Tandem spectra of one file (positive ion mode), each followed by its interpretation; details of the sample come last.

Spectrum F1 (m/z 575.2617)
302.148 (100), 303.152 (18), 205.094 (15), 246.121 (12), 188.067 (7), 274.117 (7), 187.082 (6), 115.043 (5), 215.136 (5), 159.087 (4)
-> The ion is C30H35N6O6+. Class: Polypeptides. Estimated probability 0.98. Eluted at 4.4 min.
Peak formulas, by exact mass: 159.087: C5H11N4O2+; 187.082: C6H11N4O3+; 188.067: C6H10N3O4+

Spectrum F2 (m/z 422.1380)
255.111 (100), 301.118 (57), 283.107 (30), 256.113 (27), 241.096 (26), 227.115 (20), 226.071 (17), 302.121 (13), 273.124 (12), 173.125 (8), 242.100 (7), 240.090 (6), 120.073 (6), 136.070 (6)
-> Ion C19H24N3O6S+, likely [M+H]+ of C19H23N3O6S; structure open. Class: Carboxylic acids and derivatives. Estimated probability 0.92. Eluted at 3.5 min.
Peak formulas, by exact mass: 226.071: C10H12NO5+; 227.115: C11H17NO4+•; 240.090: C8H18NO5S+; 241.096: C11H15NO5+•; 255.111: C12H17NO5+•; 273.124: C15H17N2O3+; 283.107: C16H15N2O3+; 301.118: C16H17N2O4+

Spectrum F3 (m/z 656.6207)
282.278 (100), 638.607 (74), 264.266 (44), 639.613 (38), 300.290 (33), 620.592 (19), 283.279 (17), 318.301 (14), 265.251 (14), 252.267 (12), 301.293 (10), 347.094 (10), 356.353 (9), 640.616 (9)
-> Ion C40H82NO5+, likely [M+H]+ of C40H81NO5; structure open. Class: Sphingolipids. Estimated probability 0.96. Eluted at 9.6 min.
Peak formulas, by exact mass: 282.278: C18H36NO+; 300.290: C18H38NO2+; 318.301: C18H40NO3+; 356.353: C22H46NO2+; 638.607: C40H80NO4+ loss of H2O

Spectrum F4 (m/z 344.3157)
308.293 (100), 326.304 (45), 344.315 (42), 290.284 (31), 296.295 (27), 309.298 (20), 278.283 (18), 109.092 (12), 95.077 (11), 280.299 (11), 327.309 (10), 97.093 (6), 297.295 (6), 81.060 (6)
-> Ion C20H42NO3+, likely [M+H]+ of C20H41NO3; structure open. Estimated probability 0.95. Eluted at 5.9 min.
Peak formulas, by exact mass: 278.283: C19H36N+ loss of CH6O3; 280.299: C19H38N+ loss of CH2O2 + H2O; 290.284: C20H36N+ loss of 3 H2O; 296.295: C19H38NO+ loss of CH4O2; 308.293: C20H38NO+ loss of 2 H2O; 326.304: C20H40NO2+ loss of H2O; 344.315: precursor

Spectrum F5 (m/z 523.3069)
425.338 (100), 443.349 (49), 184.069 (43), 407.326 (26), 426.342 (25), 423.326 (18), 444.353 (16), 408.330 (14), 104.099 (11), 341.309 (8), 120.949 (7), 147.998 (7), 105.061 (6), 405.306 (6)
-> Ion C27H48NaO6S+, likely [M+Na]+ of C27H48O6S; structure open. Class: Steroids and steroid derivatives. Estimated probability 0.96. Eluted at 6.9 min.
Structure candidates for C27H48O6S [M+Na]+, most likely first: 0.06 CC(C)CCCC(C)C1CCC2C3CC(O)C4(O)CC(OS(=O)(=O)O)CCC4(C)C3CCC12C; 0.04 CC(C)CCCC(C)C1CCC2C3C(O)CC4CC(OS(=O)(=O)O)CCC4(C)C3CC(O)C12C (in silico); 0.03 CC(CCC(O)(OS(=O)(=O)O)C(C)C)C1CCC2C3C(O)CC4CCCCC4(C)C3CCC12C; 0.87 none of these
Peak formulas, by exact mass: 423.326: C24H48NaO2S+ loss of C3O4; 425.338: C27H46NaO2+ loss of H2O4S; 443.349: C27H48NaO3+ loss of SO3

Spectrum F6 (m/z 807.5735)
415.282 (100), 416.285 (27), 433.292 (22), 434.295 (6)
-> The ion is C48H80NaO8+. Class: Steroids and steroid derivatives. Estimated probability 0.97. Eluted at 6.3 min.
Peak formulas, by exact mass: 415.282: C24H40NaO4+; 433.292: C24H42NaO5+

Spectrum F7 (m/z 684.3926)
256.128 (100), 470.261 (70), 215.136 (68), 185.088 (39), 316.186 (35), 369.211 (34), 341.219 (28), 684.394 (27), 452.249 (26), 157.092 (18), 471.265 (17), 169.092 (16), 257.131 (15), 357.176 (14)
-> Ion C31H54N7O10+, likely [M+H]+ of C31H53N7O10; structure open. Class: Polypeptides. Estimated probability 0.98. Eluted at 3.8 min.
Peak formulas, by exact mass: 316.186: C14H26N3O5+; 470.261: C21H36N5O7+; 684.394: precursor

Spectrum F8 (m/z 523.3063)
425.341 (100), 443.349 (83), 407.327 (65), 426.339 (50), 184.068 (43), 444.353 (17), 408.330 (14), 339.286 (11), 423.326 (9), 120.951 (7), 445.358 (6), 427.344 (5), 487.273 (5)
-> Ion C27H48NaO6S+, likely [M+Na]+ of C27H48O6S; structure open. Class: Steroids and steroid derivatives. Estimated probability 0.97. Eluted at 6.9 min.
Structure candidates for C27H48O6S [M+Na]+, most likely first: 0.06 CC(C)CCCC(C)C1CCC2C3CC(O)C4(O)CC(OS(=O)(=O)O)CCC4(C)C3CCC12C; 0.04 CC(C)CCCC(C)C1CCC2C3C(O)CC4CC(OS(=O)(=O)O)CCC4(C)C3CC(O)C12C (in silico); 0.03 CC(CCC(O)(OS(=O)(=O)O)C(C)C)C1CCC2C3C(O)CC4CCCCC4(C)C3CCC12C; 0.87 none of these
Peak formulas, by exact mass: 339.286: C19H40NaO3+; 425.341: C27H46NaO2+ loss of H2O4S; 443.349: C27H48NaO3+ loss of SO3

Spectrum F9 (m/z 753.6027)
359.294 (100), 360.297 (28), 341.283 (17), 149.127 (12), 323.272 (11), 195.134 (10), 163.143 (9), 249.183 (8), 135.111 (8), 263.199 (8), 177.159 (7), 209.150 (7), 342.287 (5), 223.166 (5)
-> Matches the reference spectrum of Lithocholic acid. Formula C24H40O3, ion [2M+H]+, structure CC(CCC(=O)O)C1CCC2C3CCC4CC(O)CCC4(C)C3CCC12C. Belongs to Lipids and lipid-like molecules / Steroids and steroid derivatives. Eluted at 7.2 min.
Peak formulas, by exact mass: 323.272: C24H35+; 341.283: C24H37O+; 359.294: C24H39O2+

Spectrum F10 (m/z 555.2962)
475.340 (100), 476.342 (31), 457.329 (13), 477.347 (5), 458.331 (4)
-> Ion C27H48NaO8S+, likely [M+Na]+ of C27H48O8S; structure open. Class: Steroids and steroid derivatives. Estimated probability 1.00. Eluted at 5.4 min.
Peak formulas, by exact mass: 457.329: C27H46NaO4+ loss of H2O4S; 475.340: C27H48NaO5+ loss of SO3

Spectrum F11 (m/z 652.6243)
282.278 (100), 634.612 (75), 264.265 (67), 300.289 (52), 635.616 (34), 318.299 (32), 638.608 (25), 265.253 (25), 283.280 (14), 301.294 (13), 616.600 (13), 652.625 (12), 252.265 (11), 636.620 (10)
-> Ion C41H82NO4+, likely [M+H]+ of C41H81NO4; structure open. Class: Organooxygen compounds. Estimated probability 0.99. Eluted at 9.7 min.
Peak formulas, by exact mass: 265.253: C18H33O+; 282.278: C18H36NO+; 300.289: C18H38NO2+; 318.299: C18H40NO3+; 616.600: C41H78NO2+ loss of 2 H2O; 634.612: C41H80NO3+ loss of H2O; 638.608: C40H80NO4+ loss of CH2; 652.625: precursor

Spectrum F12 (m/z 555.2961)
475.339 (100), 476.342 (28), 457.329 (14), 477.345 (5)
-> Ion C27H48NaO8S+, likely [M+Na]+ of C27H48O8S; structure open. Class: Steroids and steroid derivatives. Estimated probability 1.00. Eluted at 5.4 min.
Peak formulas, by exact mass: 457.329: C27H46NaO4+ loss of H2O4S; 475.339: C27H48NaO5+ loss of SO3

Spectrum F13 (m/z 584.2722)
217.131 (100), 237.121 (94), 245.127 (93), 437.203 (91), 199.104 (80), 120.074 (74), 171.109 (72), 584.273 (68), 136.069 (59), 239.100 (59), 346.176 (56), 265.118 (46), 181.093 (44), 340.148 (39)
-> Ion C29H38N5O8+, likely [M+H]+ of C29H37N5O8; structure open. Class: Polypeptides. Estimated probability 0.96. Eluted at 3.7 min.
Structure candidates for C29H37N5O8 [M+H]+, most likely first: 0.23 CC(O)C(NC(=O)C1CCCN1C(=O)C(N)Cc1ccccc1)C(=O)NC(Cc1ccc(O)cc1)C(=O)NCC(=O)O (in silico); 0.77 none of these
Peak formulas, by exact mass: 181.093: C4H13N4O4+; 199.104: C4H15N4O5+; 217.131: C8H17N4O3+; 265.118: C13H17N2O4+; 340.148: C10H22N5O8+; 346.176: C18H24N3O4+; 437.203: C20H29N4O7+; 584.273: precursor

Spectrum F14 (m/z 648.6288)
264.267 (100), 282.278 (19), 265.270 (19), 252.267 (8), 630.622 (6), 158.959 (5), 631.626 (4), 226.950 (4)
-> Head-group and chain ions give ceramide: Cer 18:1;O2/24:1, C42H81NO3, [M+H]+. Double-bond positions are not determined. Eluted at 12.1 min.
Peak formulas, by exact mass: 282.278: C18H36NO+; 630.622: C42H80NO2+ loss of H2O

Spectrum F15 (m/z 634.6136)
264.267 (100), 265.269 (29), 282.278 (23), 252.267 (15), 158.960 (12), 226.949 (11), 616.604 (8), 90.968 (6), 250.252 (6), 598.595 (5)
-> Fragments are those of a ceramide. Mass fits Cer 18:1;O2/23:1, C41H79NO3, as [M+H]+. Double-bond positions are not determined. Eluted at 11.1 min.
Peak formulas, by exact mass: 250.252: C17H32N+; 282.278: C18H36NO+; 598.595: C41H76NO+ loss of 2 H2O; 616.604: C41H78NO2+ loss of H2O

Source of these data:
Source: Kyphosus vaigiensis
Mass spectrometer: maXis
Preparation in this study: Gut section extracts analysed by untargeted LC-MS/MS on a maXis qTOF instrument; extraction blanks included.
Setting: farmed
Treatment: Gracilaria diet
Material: gut (foregut or midgut)
Data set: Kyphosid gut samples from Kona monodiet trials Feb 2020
Tags: fish, seaweed, digestion, metabolomics
Repository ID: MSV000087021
